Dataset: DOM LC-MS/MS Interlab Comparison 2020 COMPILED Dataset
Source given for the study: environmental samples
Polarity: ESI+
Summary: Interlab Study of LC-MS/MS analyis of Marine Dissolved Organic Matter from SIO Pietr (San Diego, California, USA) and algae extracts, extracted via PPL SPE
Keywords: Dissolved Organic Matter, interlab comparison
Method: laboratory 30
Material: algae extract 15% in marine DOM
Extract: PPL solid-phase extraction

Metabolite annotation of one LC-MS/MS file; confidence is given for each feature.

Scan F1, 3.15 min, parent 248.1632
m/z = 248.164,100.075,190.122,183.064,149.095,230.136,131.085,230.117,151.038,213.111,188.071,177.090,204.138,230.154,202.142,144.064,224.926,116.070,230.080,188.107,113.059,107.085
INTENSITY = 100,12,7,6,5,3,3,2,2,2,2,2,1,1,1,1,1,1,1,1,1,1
assignment = C15H22NO2+ precursor,C5H10NO+,C12H16NO+ (loss of C3H6O),-,C10H13O+ (loss of C5H9NO),-,C10H11+,-,-,-,-,C11H13O2+ (loss of C4H9N),C13H18NO+ (loss of C2H4O),-,-,-,-,C5H10NO2+,-,-,C6H9O2+,C8H11+
Result: The ion is C15H22NO2+.

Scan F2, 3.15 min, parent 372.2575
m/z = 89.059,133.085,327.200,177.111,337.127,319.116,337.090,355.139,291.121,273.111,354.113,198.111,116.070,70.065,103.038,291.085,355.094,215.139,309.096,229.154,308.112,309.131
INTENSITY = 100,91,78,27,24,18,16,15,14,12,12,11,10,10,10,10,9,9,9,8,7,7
assignment = C4H9O2+,C6H13O3+,C14H31O8+ (loss of C2H7N),C8H17O4+,-,-,-,-,-,-,-,C10H16NO3+,-,-,C4H7O3+,-,-,-,-,-,-,-
Result: Likely formula C16H34O8 ([M+NH4]+, ion C16H38NO8+). Likely class: Organooxygen compounds.
Candidates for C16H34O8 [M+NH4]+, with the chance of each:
- CCOCCOCCOCCOCCOCCOCCOCCO (0.20)
- something else (0.80)

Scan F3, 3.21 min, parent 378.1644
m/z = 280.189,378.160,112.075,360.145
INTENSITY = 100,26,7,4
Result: Not annotated.

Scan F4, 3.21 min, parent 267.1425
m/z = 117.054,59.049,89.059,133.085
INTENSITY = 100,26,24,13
assignment = C5H9O3+,C3H7O+,C4H9O2+,C6H13O3+
Result: The ion is C11H23O7+. Likely class: Carboxylic acids and derivatives.

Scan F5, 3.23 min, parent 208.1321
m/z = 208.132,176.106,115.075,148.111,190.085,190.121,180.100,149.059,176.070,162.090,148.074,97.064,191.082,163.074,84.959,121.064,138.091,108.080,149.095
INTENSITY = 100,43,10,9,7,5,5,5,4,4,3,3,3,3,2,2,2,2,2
assignment = C12H18NO2+ precursor,C11H14NO+ (loss of CH4O),C6H11O2+ (loss of C6H7N),C10H14N+ (loss of C2H4O2),-,C12H16NO+ (loss of H2O),C10H14NO2+ (loss of C2H4),C9H9O2+ (loss of C3H9N),-,C10H12NO+ (loss of C2H6O),C9H10NO+ (loss of C3H8O),C6H9O+,-,C10H11O2+ (loss of C2H7N),-,C8H9O+ (loss of C4H9NO),C8H12NO+ (loss of C4H6O),C7H10N+,C10H13O+ (loss of C2H5NO)
Result: The ion is C12H18NO2+.
